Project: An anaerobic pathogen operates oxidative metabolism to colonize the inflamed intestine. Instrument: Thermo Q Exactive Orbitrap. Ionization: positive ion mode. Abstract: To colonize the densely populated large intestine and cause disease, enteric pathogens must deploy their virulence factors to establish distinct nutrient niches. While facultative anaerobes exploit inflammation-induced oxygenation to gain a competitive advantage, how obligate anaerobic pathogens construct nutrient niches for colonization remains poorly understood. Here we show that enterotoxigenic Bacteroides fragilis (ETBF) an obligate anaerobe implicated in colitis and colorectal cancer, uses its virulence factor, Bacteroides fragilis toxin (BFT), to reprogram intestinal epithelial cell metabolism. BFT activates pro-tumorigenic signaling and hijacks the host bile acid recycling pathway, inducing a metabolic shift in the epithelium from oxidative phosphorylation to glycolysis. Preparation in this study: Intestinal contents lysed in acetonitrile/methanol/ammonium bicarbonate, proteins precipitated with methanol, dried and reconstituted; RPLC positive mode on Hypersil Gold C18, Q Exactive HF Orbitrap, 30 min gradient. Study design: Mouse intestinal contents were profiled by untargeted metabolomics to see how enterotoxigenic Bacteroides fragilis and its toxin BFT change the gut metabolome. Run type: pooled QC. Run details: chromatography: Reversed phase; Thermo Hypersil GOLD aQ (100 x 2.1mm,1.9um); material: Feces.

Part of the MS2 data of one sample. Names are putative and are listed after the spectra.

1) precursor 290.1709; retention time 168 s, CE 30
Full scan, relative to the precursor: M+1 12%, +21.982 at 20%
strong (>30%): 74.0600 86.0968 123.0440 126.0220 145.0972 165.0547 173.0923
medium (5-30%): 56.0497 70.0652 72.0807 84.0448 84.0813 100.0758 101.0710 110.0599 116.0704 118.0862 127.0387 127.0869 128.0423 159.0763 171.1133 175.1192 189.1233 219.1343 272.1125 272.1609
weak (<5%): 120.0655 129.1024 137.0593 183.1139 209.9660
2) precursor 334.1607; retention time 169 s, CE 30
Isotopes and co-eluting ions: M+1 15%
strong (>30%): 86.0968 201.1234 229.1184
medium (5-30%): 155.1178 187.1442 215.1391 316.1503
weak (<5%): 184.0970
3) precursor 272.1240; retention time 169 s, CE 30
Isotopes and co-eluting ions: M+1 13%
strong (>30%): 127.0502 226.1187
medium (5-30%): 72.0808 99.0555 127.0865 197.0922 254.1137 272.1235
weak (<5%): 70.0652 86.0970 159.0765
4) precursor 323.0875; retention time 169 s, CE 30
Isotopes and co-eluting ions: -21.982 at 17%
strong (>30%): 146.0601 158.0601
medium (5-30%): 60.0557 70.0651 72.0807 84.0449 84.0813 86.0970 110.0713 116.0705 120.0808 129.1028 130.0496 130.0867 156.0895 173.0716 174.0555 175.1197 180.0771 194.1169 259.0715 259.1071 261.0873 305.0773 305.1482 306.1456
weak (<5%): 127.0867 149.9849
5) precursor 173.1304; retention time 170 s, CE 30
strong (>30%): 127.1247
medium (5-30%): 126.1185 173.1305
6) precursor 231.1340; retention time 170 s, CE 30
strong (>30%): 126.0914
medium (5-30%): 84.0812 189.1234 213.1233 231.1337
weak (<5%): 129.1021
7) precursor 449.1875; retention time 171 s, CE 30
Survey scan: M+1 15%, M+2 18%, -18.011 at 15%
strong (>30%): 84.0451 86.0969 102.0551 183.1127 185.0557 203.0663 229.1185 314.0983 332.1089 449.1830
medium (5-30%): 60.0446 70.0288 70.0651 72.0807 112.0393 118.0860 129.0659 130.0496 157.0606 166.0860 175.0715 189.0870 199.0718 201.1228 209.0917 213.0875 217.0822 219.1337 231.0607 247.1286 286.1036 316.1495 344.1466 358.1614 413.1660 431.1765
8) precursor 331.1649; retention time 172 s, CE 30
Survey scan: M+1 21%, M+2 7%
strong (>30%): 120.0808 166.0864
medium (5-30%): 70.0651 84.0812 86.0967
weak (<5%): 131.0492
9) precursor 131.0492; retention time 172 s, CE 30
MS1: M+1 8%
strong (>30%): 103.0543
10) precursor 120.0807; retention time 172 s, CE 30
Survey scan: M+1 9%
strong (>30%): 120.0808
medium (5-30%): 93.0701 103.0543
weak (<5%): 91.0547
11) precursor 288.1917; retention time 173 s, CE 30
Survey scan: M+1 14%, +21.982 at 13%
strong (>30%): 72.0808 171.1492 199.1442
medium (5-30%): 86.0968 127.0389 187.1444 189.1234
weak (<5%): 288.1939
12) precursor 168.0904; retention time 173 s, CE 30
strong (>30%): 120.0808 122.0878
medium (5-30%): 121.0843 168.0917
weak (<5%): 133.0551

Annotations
1 (290.1709): C12H24N3O5+; most likely C12H23N3O5 as [M+H]+. No structure assigned. (p = 0.99).
Annotated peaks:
  m/z 272.1609 C12H22N3O4+
  m/z 219.1343 C9H19N2O4+
  m/z 189.1233 C8H17N2O3+
  m/z 183.1139 C9H15N2O2+
  m/z 173.0923 C7H13N2O3+
  m/z 171.1133 C8H15N2O2+
  m/z 165.0547 C9H9O3+
  m/z 159.0763 C6H11N2O3+
  m/z 145.0972 C6H13N2O2+
  m/z 137.0593 C8H9O2+
  m/z 129.1024 C6H13N2O+
  m/z 127.0869 C6H11N2O+
  m/z 127.0387 C6H7O3+
  m/z 123.0440 C7H7O2+
  m/z 120.0655 C4H10NO3+
  m/z 118.0862 C5H12NO2+
  m/z 116.0704 C5H10NO2+
  m/z 110.0599 C6H8NO+
  m/z 101.0710 C4H9N2O+
  m/z 100.0758 C5H10NO+
  m/z 86.0968 C5H12N+
  m/z 84.0813 C5H10N+
  m/z 84.0448 C4H6NO+
  m/z 74.0600 C3H8NO+
  m/z 72.0807 C4H10N+
  m/z 70.0652 C4H8N+
  m/z 56.0497 C3H6N+
2 (334.1607): C13H24N3O7+; most likely C13H23N3O7 as [M+H]+. No structure assigned.
Annotated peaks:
  m/z 316.1503 C13H22N3O6+
  m/z 229.1184 C10H17N2O4+
  m/z 215.1391 C10H19N2O3+
  m/z 201.1234 C9H17N2O3+
  m/z 187.1442 C9H19N2O2+
  m/z 184.0970 C9H14NO3+
  m/z 155.1178 C8H15N2O+
  m/z 86.0968 C5H12N+
3 (272.1240): Ion formula C11H18N3O5+; adduct and structure open. (p = 1.00).
Annotated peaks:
  m/z 272.1235 C11H18N3O5+ (precursor)
  m/z 254.1137 C11H16N3O4+
  m/z 226.1187 C10H16N3O3+
  m/z 197.0922 C9H13N2O3+
  m/z 159.0765 C6H11N2O3+
  m/z 127.0865 C6H11N2O+
  m/z 127.0502 C5H7N2O2+
  m/z 99.0555 C4H7N2O+
  m/z 86.0970 C5H12N+
  m/z 72.0808 C4H10N+
  m/z 70.0652 C4H8N+
4 (323.0875): Level 4: C14H14N2O7 | [M+H]+.
Annotated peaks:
  m/z 305.0773 C14H13N2O6+
  m/z 261.0873 C13H13N2O4+
  m/z 259.0715 C13H11N2O4+
  m/z 174.0555 C10H8NO2+
  m/z 173.0716 C10H9N2O+
  m/z 158.0601 C10H8NO+
  m/z 146.0601 C9H8NO+
  m/z 130.0496 C5H8NO3+
  m/z 127.0867 C6H11N2O+
  m/z 120.0808 C8H10N+
  m/z 116.0705 C5H10NO2+
  m/z 84.0813 C5H10N+
  m/z 84.0449 C4H6NO+
  m/z 72.0807 C4H10N+
  m/z 70.0651 C4H8N+
5 (173.1304): No annotation.
6 (231.1340): Ion formula C10H19N2O4+; adduct and structure open. (p = 1.00).
Annotated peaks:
  m/z 231.1337 C10H19N2O4+ (precursor)
  m/z 213.1233 C10H17N2O3+
  m/z 189.1234 C8H17N2O3+
  m/z 129.1021 C6H13N2O+
  m/z 126.0914 C7H12NO+
  m/z 84.0812 C5H10N+
7 (449.1875): C17H29N4O10+; most likely C17H28N4O10 as [M+H]+. No structure assigned. (p = 0.98).
Annotated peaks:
  m/z 449.1830 C17H29N4O10+ (precursor)
  m/z 431.1765 C17H27N4O9+
  m/z 413.1660 C17H25N4O8+
  m/z 358.1614 C15H24N3O7+
  m/z 332.1089 C12H18N3O8+
  m/z 314.0983 C12H16N3O7+
  m/z 286.1036 C11H16N3O6+
  m/z 247.1286 C10H19N2O5+
  m/z 231.0607 C8H11N2O6+
  m/z 229.1185 C10H17N2O4+
  m/z 219.1337 C9H19N2O4+
  m/z 217.0822 C8H13N2O5+
  m/z 213.0875 C9H13N2O4+
  m/z 209.0917 C10H13N2O3+
  m/z 203.0663 C7H11N2O5+
  m/z 201.1228 C9H17N2O3+
  m/z 199.0718 C8H11N2O4+
  m/z 189.0870 C7H13N2O4+
  m/z 185.0557 C7H9N2O4+
  m/z 183.1127 C9H15N2O2+
  m/z 175.0715 C6H11N2O4+
  m/z 166.0860 C9H12NO2+
  m/z 157.0606 C6H9N2O3+
  m/z 130.0496 C5H8NO3+
  m/z 129.0659 C5H9N2O2+
  m/z 118.0860 C5H12NO2+
  m/z 112.0393 C5H6NO2+
  m/z 102.0551 C4H8NO2+
  m/z 86.0969 C5H12N+
  m/z 84.0451 C4H6NO+
  m/z 72.0807 C4H10N+
  m/z 70.0651 C4H8N+
  m/z 70.0288 C3H4NO+
  m/z 60.0446 C2H6NO+
8 (331.1649): Ion formula C18H23N2O4+; adduct and structure open. (p = 1.00).
Annotated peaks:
  m/z 166.0864 C9H12NO2+
  m/z 131.0492 C9H7O+
  m/z 120.0808 C8H10N+
  m/z 86.0967 C5H12N+
  m/z 84.0812 C5H10N+
  m/z 70.0651 C4H8N+
9 (131.0492): Ion formula C9H7O+; adduct and structure open.
Structure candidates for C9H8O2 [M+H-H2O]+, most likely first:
  Cinnamic acid, O=C(O)C=Cc1ccccc1 0.30
  other 0.70
Annotated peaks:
  m/z 103.0543 C8H7+
10 (120.0807): Ion formula C8H10N+; adduct and structure open. May be an in-source fragment. (p = 1.00).
Annotated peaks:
  m/z 120.0808 C8H10N+ (precursor)
  m/z 103.0543 C8H7+
  m/z 93.0701 C7H9+
  m/z 91.0547 C7H7+
11 (288.1917): C13H26N3O4+; most likely C13H25N3O4 as [M+H]+. No structure assigned. (p = 0.98).
Structure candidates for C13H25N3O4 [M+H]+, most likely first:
  Val-Val-Ala, CC(NC(=O)C(NC(=O)C(N)C(C)C)C(C)C)C(=O)O 0.27
  Val-Ala-Val, CC(NC(=O)C(N)C(C)C)C(=O)NC(C(=O)O)C(C)C 0.07
  other 0.66
Annotated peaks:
  m/z 288.1939 C13H26N3O4+ (precursor)
  m/z 199.1442 C10H19N2O2+
  m/z 189.1234 C8H17N2O3+
  m/z 187.1444 C9H19N2O2+
  m/z 171.1492 C9H19N2O+
  m/z 127.0389 C6H7O3+
  m/z 86.0968 C5H12N+
  m/z 72.0808 C4H10N+
12 (168.0904): Unknown.
